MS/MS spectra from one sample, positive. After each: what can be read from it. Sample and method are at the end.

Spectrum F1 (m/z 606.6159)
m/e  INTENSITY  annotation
266.2841  170  C18H36N+
284.2955  31  C18H38NO+
340.3579  69  C22H46NO+
588.6092  210  C40H78NO+ loss of H2O
604.6874  17
606.6191  999  C40H80NO2+ (precursor)
Call: The ion is C40H80NO2+. Class: Sphingolipids. RT = 516 s

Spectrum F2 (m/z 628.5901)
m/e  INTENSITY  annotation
313.2744  183  C19H37O3+
327.2889  257  C20H39O3+
341.3055  244  C21H41O3+
355.3205  194  C22H43O3+
593.5518  999  C38H73O4+ loss of H2O + NH3
611.5602  70  C38H75O5+ loss of NH3
628.5962  606
Call: diacylglycerol; DG 35:0; C38H74O5; [M+NH4]+. Only the total of carbons and double bonds is known. RT = 513 s

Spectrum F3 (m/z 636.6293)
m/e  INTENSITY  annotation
250.2529  98  C17H32N+
252.2686  33
264.2688  356  C18H34N+
282.2791  57  C18H36NO+
588.6074  32
600.6071  129  C41H78NO+ loss of 2 H2O
618.6192  999  C41H80NO2+ loss of H2O
636.6308  275  C41H82NO3+ (precursor)
Call: Lipid: Cer 18:1;O2/23:0 (C41H81NO3, [M+H]+). RT = 524 s

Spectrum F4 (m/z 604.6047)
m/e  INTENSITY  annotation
224.2373  15  C15H30N+
236.2372  159  C16H30N+
250.2520  13  C17H32N+
252.2695  23  C17H34N+
254.2496  25
264.2691  260  C18H34N+
282.2779  39  C18H36NO+
340.3553  8
574.5922  26  C39H76NO+ loss of CH2O
586.5900  121  C40H76NO+ loss of H2O
602.6783  8
604.6037  999  C40H78NO2+ (precursor)
Call: The ion is C40H78NO2+. Class: Sphingolipids. RT = 510 s

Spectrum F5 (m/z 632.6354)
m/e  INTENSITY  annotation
252.2681  57  C17H34N+
264.2688  482  C18H34N+
282.2788  93  C18H36NO+
368.3876  22  C24H50NO+
602.6240  42  C41H80NO+ loss of CH2O
614.6243  151  C42H80NO+ loss of H2O
632.6342  999  C42H82NO2+ (precursor)
Call: The ion is C42H82NO2+. Class: Sphingolipids. RT = 534 s

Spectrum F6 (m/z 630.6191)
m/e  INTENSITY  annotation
252.2684  67  C17H34N+
264.2687  515  C18H34N+
282.2796  110  C18H36NO+
595.5612  17
600.6097  45  C41H78NO+ loss of CH2O
612.6096  182  C42H78NO+ loss of H2O
630.6185  999
Call: The ion is C42H80NO2+. Class: Sphingolipids. RT = 511 s

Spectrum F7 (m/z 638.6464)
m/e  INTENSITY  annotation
266.2834  20
284.2951  62  C18H38NO+
339.2901  219  C21H39O3+
354.3704  42
602.6185  29
603.5316  329
620.6354  675  C41H82NO2+ loss of H2O
621.3106  22
621.5491  44
638.6445  999  C41H84NO3+ (precursor)
Call: Likely formula C41H83NO3 ([M+H]+, ion C41H84NO3+). Class: Sphingolipids. RT = 534 s

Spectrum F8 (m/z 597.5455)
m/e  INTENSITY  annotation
313.2736  369  C19H37O3+
341.3051  334  C21H41O3+
579.5358  999  C37H71O4+ loss of H2O
597.5399  54  C37H73O5+ (precursor)
Call: Likely formula C37H72O5 ([M+H]+, ion C37H73O5+). Class: Glycerolipids. RT = 503 s

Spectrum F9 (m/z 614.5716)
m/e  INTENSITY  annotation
313.2741  700  C19H37O3+
341.3058  708  C21H41O3+
579.5352  999  C37H71O4+ loss of H2O + NH3
597.5471  84  C37H73O5+ loss of NH3
614.5723  209  C37H76NO5+ (precursor)
Call: [M+NH4]+ of DG 16:0_18:0, C37H72O5 (rule-based lipid annotation). RT = 500 s

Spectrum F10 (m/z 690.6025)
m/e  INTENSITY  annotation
299.2732  86  C22H35+
313.2719  27
317.2843  152  C22H37O+
339.2897  607  C21H39O3+
341.3045  27
342.3073  23
363.2890  44  C23H39O3+
365.3062  66  C23H41O3+
367.3210  56  C23H43O3+
391.3217  539  C25H43O3+
393.3382  22
417.3380  25
655.5666  695  C43H75O4+ loss of H2O + NH3
673.5776  659  C43H77O5+ loss of NH3
690.6035  999  C43H80NO5+ (precursor)
Call: Lipid: DG 18:1_22:3 (C43H76O5, [M+NH4]+). RT = 499 s

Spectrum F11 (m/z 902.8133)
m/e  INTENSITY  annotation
603.5342  631  C39H71O4+
885.7905  21
902.8149  999  C57H108NO6+ (precursor)
Call: Lipid: TG 54:3 (C57H104O6, [M+NH4]+). RT = 533 s

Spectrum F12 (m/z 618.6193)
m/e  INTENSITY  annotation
250.2530  81  C17H32N+
252.2676  35  C17H34N+
264.2689  355  C18H34N+
268.2619  13
282.2787  55  C18H36NO+
354.3704  11
588.6130  18
600.6083  101  C41H78NO+ loss of H2O
618.6193  999  C41H80NO2+ (precursor)
Call: The ion is C41H80NO2+. Class: Sphingolipids. RT = 523 s

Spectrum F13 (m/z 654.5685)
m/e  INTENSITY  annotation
239.2369  26
265.2528  27
355.2845  779  C21H39O4+
381.3004  515  C23H41O4+
549.4905  41
577.5197  490  C37H69O4+ loss of C2H7NO2
636.6284  26
654.5676  999  C39H76NO6+ (precursor)
Call: Likely formula C39H72O6 ([M+NH4]+, ion C39H76NO6+). Class: Glycerolipids. RT = 504 s

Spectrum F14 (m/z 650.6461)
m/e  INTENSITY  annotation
252.2685  102  C17H34N+
264.2682  480  C18H34N+
282.2793  169  C18H36NO+
368.3893  43  C24H50NO+
602.6240  83  C41H80NO+ loss of CH4O2
614.6245  314  C42H80NO+ loss of 2 H2O
632.6345  999  C42H82NO2+ loss of H2O
650.6450  263  C42H84NO3+ (precursor)
Call: Lipid: Cer 18:1;O2/24:0 (C42H83NO3, [M+H]+). RT = 534 s

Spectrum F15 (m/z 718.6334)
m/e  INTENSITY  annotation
313.2765  51
339.2912  139
341.3052  38
345.3164  52  C24H41O+
367.3188  74  C23H43O3+
391.3208  44  C25H43O3+
419.3541  121  C27H47O3+
445.3659  35
577.5198  140  C37H69O4+ loss of C8H15NO
603.5356  80  C39H71O4+ loss of C6H13NO
683.5968  999  C45H79O4+ loss of H2O + NH3
701.6078  551  C45H81O5+ loss of NH3
718.6354  889  C45H84NO5+ (precursor)
Call: Tentative composition C45H84NO5+. RT = 527 s

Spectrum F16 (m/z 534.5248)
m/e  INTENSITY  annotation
121.1013  8
252.2677  17  C17H34N+
264.2690  150  C18H34N+
282.2801  17  C18H36NO+
294.2813  53
516.5132  269  C35H66NO+ loss of H2O
517.3311  10
534.5260  999  C35H68NO2+ (precursor)
Call: Head-group and chain ions give ceramide: Cer 18:1;O2/17:0, C35H69NO3, [M+H-H2O]+. RT = 510 s

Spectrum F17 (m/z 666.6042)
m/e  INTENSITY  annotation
339.2892  640  C21H39O3+
367.3204  658  C23H43O3+
631.5651  999  C41H75O4+ loss of H2O + NH3
649.5771  171  C41H77O5+ loss of NH3
666.6025  217  C41H80NO5+ (precursor)
Call: Head-group and chain ions give diacylglycerol: DG 18:1_20:1, C41H76O5, [M+NH4]+. RT = 509 s

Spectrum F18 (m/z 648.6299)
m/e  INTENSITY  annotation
252.2691  95  C17H34N+
264.2686  493  C18H34N+
282.2797  160  C18H36NO+
600.6085  81  C41H78NO+ loss of CH4O2
612.6093  303  C42H78NO+ loss of 2 H2O
630.6183  999  C42H80NO2+ loss of H2O
648.6290  273  C42H82NO3+ (precursor)
Call: Head-group and chain ions give ceramide: Cer 18:1;O2/24:1, C42H81NO3, [M+H]+. RT = 511 s

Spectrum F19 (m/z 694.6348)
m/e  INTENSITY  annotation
339.2907  119  C21H39O3+
341.3053  34
367.3214  31
393.3360  35
395.3533  141  C25H47O3+
659.5983  999  C43H79O4+ loss of H2O + NH3
677.6086  57  C43H81O5+ loss of NH3
694.6361  218  C43H84NO5+ (precursor)
Call: Likely formula C43H80O5 ([M+NH4]+, ion C43H84NO5+). Class: Glycerolipids. RT = 537 s

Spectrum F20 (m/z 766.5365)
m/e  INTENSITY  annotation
88.1126  18  C5H14N+
102.1284  12
339.2863  22
577.5215  18
625.5177  310
684.6174  15
706.4839  10
706.5270  12
749.5052  22
766.5394  999  C43H77NO8P+ (precursor)
Call: Fragments are those of a phosphatidylethanolamine. Mass fits PE 38:5, C43H76NO8P, as [M+H]+. RT = 525 s

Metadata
Organism or sample type: Homo sapiens
Treatment: BSA-oleate
Genotype: PNPLA3 wild type overexpression
Dose: 200 µM oleate for 24 h
Material: HuH-7_Lok liver cell line cells
Strain: HuH-7_Lok
Medium: delipidated serum DMEM
Study: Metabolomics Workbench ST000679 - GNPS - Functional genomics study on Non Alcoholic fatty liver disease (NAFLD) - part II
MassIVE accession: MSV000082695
